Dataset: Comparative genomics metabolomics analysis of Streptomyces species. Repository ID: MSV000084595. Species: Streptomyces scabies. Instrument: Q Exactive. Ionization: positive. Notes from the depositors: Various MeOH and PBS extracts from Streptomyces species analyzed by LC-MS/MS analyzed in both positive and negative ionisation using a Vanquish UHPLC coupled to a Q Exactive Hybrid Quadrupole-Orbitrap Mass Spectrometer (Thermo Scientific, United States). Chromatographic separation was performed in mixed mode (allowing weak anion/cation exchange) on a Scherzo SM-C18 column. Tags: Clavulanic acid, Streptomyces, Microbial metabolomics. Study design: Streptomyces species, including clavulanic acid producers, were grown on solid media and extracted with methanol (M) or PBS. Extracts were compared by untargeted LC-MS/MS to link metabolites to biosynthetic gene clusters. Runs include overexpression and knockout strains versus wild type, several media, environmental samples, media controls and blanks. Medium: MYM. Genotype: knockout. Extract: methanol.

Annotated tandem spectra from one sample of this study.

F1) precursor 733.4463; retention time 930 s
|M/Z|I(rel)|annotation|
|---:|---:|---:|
|79.8827|1||
|90.9770|2||
|91.9242|2||
|119.0136|1||
|237.1094|12|C11H18NaO4+|
|281.1358|6|C13H22NaO5+|
|316.0130|1||
|446.4979|1||
|457.2945|3||
|475.3036|6|C26H44NaO6+|
|516.0515|1||
|671.4460|2||
|689.4586|4|C38H66NaO9+ (loss of CO2)|
|715.4401|15|C39H64NaO10+ (loss of H2O)|
|733.4486|100|precursor|
Interpretation: Likely formula C39H66O11 ([M+Na]+, ion C39H66NaO11+).
Structure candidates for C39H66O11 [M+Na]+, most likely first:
O-Demethylabierixin, CC(=CC(C)C(=O)O)CCC(O)CC1CC(O)C(C)C2(O1)OC(C)(C1CCC(C)(C3OC(C4OC(O)(CO)C(C)CC4C)CC3C)O1)CC2C, p=0.19
CC1CC(C)C(O)(CO)OC1C1CC(C)C(C2(C)CCC(C3(C)CC(C)C4(OC(CC5CCC(C)C(C(C)C(=O)O)O5)CC(O)C4C)O3)O2)O1 (in silico), p=0.14
none of these, p=0.67

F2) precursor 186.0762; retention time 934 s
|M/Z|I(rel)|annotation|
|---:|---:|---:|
|70.0658|4|C4H8N+|
|80.0500|4||
|81.0341|4|C5H5O+|
|84.0450|43|C4H6NO+|
|85.0289|12|C4H5O2+|
|96.0449|10|C5H6NO+ (loss of C3H6O3)|
|98.0605|17|C5H8NO+ (loss of C3H4O3)|
|114.0552|26|C5H8NO2+ (loss of C3H4O2)|
|124.0395|15|C6H6NO2+ (loss of C2H6O2)|
|126.0551|100|C6H8NO2+ (loss of C2H4O2)|
|132.9569|5||
|133.9648|8||
|134.9722|6||
|138.0550|18|C7H8NO2+ (loss of CH4O2)|
|140.0705|9|C7H10NO2+ (loss of CH2O2)|
|143.0731|8||
|144.0655|37|C6H10NO3+ (loss of C2H2O)|
|150.9673|6||
|158.0960|6||
|162.9673|6||
|168.0654|15|C8H10NO3+ (loss of H2O)|
|186.0759|23|precursor|
Interpretation: Ion formula C8H12NO4+; adduct and structure open.

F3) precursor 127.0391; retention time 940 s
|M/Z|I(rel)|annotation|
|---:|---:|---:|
|71.0498|4|C4H7O+ (loss of C2O2)|
|79.0548|1||
|81.0341|10|C5H5O+ (loss of CH2O2)|
|81.0705|3||
|83.0134|1||
|84.0450|1||
|84.9602|3||
|85.0291|1|C4H5O2+ (loss of C2H2O)|
|85.0515|21||
|85.9636|1||
|99.0445|4|C5H7O2+ (loss of CO)|
|102.9706|1||
|103.9562|1||
|109.0287|22|C6H5O2+ (loss of H2O)|
|109.0649|1||
|110.0240|3||
|110.0464|1||
|116.9721|1||
|118.9436|1||
|127.0392|100|precursor|
Interpretation: Ion formula C6H7O3+; adduct and structure open. Class: Phenols.

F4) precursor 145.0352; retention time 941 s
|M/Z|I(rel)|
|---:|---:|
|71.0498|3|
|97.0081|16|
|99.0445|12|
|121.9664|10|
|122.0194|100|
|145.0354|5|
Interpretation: No confident match or formula.

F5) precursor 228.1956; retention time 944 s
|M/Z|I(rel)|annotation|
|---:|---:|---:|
|81.0705|9|C6H9+|
|83.0860|3||
|95.0860|19|C7H11+|
|97.1017|4|C7H13+|
|100.0397|6|C4H6NO2+|
|107.0861|5|C8H11+|
|109.1015|11|C8H13+|
|114.0917|7|C6H12NO+|
|121.1013|3||
|123.1172|7|C9H15+|
|147.1168|8|C11H15+ (loss of C2H11NO2)|
|151.1483|6|C11H19+ (loss of C2H7NO2)|
|164.1436|4||
|165.1274|8|C11H17O+ (loss of C2H9NO)|
|182.0965|5||
|182.1541|13|C11H20NO+ (loss of C2H6O)|
|186.1853|100|C11H24NO+ (loss of C2H2O)|
|193.1225|6||
|228.1960|40|precursor|
Interpretation: Likely formula C13H25NO2 ([M+H]+, ion C13H26NO2+).
Structure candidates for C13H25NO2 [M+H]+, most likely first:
N-(9-methyl-8-oxodecyl)acetamide, CC(=O)NCCCCCCCC(=O)C(C)C, p=0.14
N-(10-oxoundecyl)acetamide, CC(=O)CCCCCCCCCNC(C)=O, p=0.13
CCCC(O)CC1CCCC(CC(C)=O)N1, p=0.12
N-(8-oxoundecyl)acetamide, CCCC(=O)CCCCCCCNC(C)=O, p=0.04
none of these, p=0.57

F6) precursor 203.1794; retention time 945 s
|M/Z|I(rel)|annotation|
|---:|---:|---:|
|79.0546|3|C6H7+|
|81.0705|19|C6H9+|
|83.0860|3|C6H11+|
|86.0970|7||
|91.0547|9|C7H7+|
|93.0704|9|C7H9+|
|95.0860|39|C7H11+|
|105.0703|30|C8H9+ (loss of C7H14)|
|107.0860|19|C8H11+ (loss of C7H12)|
|109.1015|25|C8H13+ (loss of C7H10)|
|114.0552|5||
|119.0858|36|C9H11+ (loss of C6H12)|
|121.1014|14|C9H13+ (loss of C6H10)|
|123.1171|7|C9H15+ (loss of C6H8)|
|133.1012|30|C10H13+ (loss of C5H10)|
|135.1169|3|C10H15+ (loss of C5H8)|
|144.0809|26||
|145.1008|4|C11H13+ (loss of C4H10)|
|147.1169|50|C11H15+ (loss of C4H8)|
|161.1326|19|C12H17+ (loss of C3H6)|
|175.1481|11|C13H19+ (loss of C2H4)|
|203.1795|100|precursor|
Interpretation: The ion is best explained as C15H23+.

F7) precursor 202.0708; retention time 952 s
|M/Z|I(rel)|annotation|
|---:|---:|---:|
|72.0451|37|C3H6NO+|
|81.0343|8|C5H5O+|
|84.0450|14|C4H6NO+|
|86.0607|12|C4H8NO+|
|88.0401|11|C3H6NO2+|
|95.0137|8|C5H3O2+|
|96.0448|92|C5H6NO+|
|97.0290|15|C5H5O2+|
|98.0605|29|C5H8NO+|
|100.0766|9|C5H10NO+|
|102.0919|8|C5H12NO+ (loss of C3O4)|
|112.0396|53|C5H6NO2+ (loss of C3H6O3)|
|113.0235|44|C5H5O3+ (loss of C3H7NO2)|
|114.0552|58|C5H8NO2+ (loss of C3H4O3)|
|124.0395|55|C6H6NO2+ (loss of C2H6O3)|
|125.0234|39|C6H5O3+ (loss of C2H7NO2)|
|142.0499|100|C6H8NO3+ (loss of C2H4O2)|
|142.0869|8||
|142.1227|31||
|160.0610|32|C6H10NO4+ (loss of C2H2O)|
|184.0761|9||
|184.1341|9||
Interpretation: Ion formula C8H12NO5+; adduct and structure open.

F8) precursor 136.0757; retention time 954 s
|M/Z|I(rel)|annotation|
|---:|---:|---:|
|91.0548|100|C7H7+ (loss of CH3NO)|
|118.0653|3||
|126.9555|4||
|136.0757|32|precursor|
Interpretation: Ion formula C8H10NO+; adduct and structure open. Class: Benzene and substituted derivatives.

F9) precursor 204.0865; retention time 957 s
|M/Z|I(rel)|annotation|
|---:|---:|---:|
|81.0705|15|C6H9+|
|84.0450|71|C4H6NO+|
|84.9602|45||
|85.0291|13|C4H5O2+|
|96.0450|43|C5H6NO+|
|97.0287|35|C5H5O2+|
|98.0604|18|C5H8NO+|
|105.0702|17||
|114.0553|48|C5H8NO2+ (loss of C3H6O3)|
|119.0858|16||
|120.0893|14||
|126.0551|100|C6H8NO2+ (loss of C2H6O3)|
|134.1046|15||
|138.0549|94|C7H8NO2+ (loss of CH6O3)|
|139.9821|17||
|144.0655|54|C6H10NO3+ (loss of C2H4O2)|
|148.1207|28||
|158.1177|19||
|168.0656|17|C8H10NO3+ (loss of 2 H2O)|
|180.9843|24||
|186.0758|20|C8H12NO4+ (loss of H2O)|
|204.0861|33|precursor|
Interpretation: Ion formula C8H14NO5+; adduct and structure open.

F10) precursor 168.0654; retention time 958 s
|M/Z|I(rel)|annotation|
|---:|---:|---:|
|80.0500|6|C5H6N+ (loss of C3H4O3)|
|81.0340|5|C5H5O+ (loss of C3H5NO2)|
|84.0450|5|C4H6NO+ (loss of C4H4O2)|
|84.9602|14||
|96.0449|10|C5H6NO+ (loss of C3H4O2)|
|98.0605|27|C5H8NO+ (loss of C3H2O2)|
|102.9708|5||
|108.0447|10|C6H6NO+ (loss of C2H4O2)|
|109.0287|8|C6H5O2+ (loss of C2H5NO)|
|118.9433|5||
|121.9668|6||
|124.0395|12|C6H6NO2+ (loss of C2H4O)|
|126.0551|100|C6H8NO2+ (loss of C2H2O)|
|126.9723|11||
|127.0391|10|C6H7O3+ (loss of C2H3N)|
|138.0548|7|C7H8NO2+ (loss of CH2O)|
|140.0342|6|C6H6NO3+ (loss of C2H4)|
|140.0701|5|C7H10NO2+ (loss of CO)|
|140.9509|9||
|144.9826|11||
|150.0544|8|C8H8NO2+ (loss of H2O)|
|168.0655|26|precursor|
Interpretation: Ion formula C8H10NO3+; adduct and structure open.

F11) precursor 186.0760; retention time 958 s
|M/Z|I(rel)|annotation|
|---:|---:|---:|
|70.0658|3||
|80.0501|4||
|84.0450|42|C4H6NO+|
|85.0290|9|C4H5O2+|
|96.0449|8|C5H6NO+ (loss of C3H6O3)|
|98.0605|16|C5H8NO+ (loss of C3H4O3)|
|114.0552|18|C5H8NO2+ (loss of C3H4O2)|
|124.0395|13|C6H6NO2+ (loss of C2H6O2)|
|126.0551|100|C6H8NO2+ (loss of C2H4O2)|
|138.0551|8|C7H8NO2+ (loss of CH4O2)|
|140.0707|4||
|144.0656|34|C6H10NO3+ (loss of C2H2O)|
|144.1381|4||
|168.0655|10|C8H10NO3+ (loss of H2O)|
|186.0760|18|precursor|
Interpretation: Ion formula C8H12NO4+; adduct and structure open.

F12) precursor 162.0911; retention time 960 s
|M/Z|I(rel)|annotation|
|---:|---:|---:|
|84.0450|7|C4H6NO+ (loss of C6H6)|
|84.9604|23||
|91.0547|16|C7H7+ (loss of C3H5NO)|
|102.9706|7||
|106.0654|6|C7H8N+ (loss of C3H4O)|
|106.0734|6||
|115.9702|7||
|116.0497|10|C8H6N+ (loss of C2H6O)|
|116.0707|7||
|116.9723|14||
|117.0701|10|C9H9+ (loss of CH3NO)|
|118.0653|100|C8H8N+ (loss of C2H4O)|
|119.0181|6||
|120.0563|12|C8H8O+•|
|120.0810|63|C8H10N+ (loss of C2H2O)|
|134.0600|19|C8H8NO+ (loss of C2H4)|
|134.0962|6|C9H12N+ (loss of CO)|
|138.9859|7||
|144.0444|23||
|144.0807|78|C10H10N+ (loss of H2O)|
|145.0648|8|C10H9O+ (loss of NH3)|
|162.0914|69|precursor|
Interpretation: Likely formula C10H11NO ([M+H]+, ion C10H12NO+).
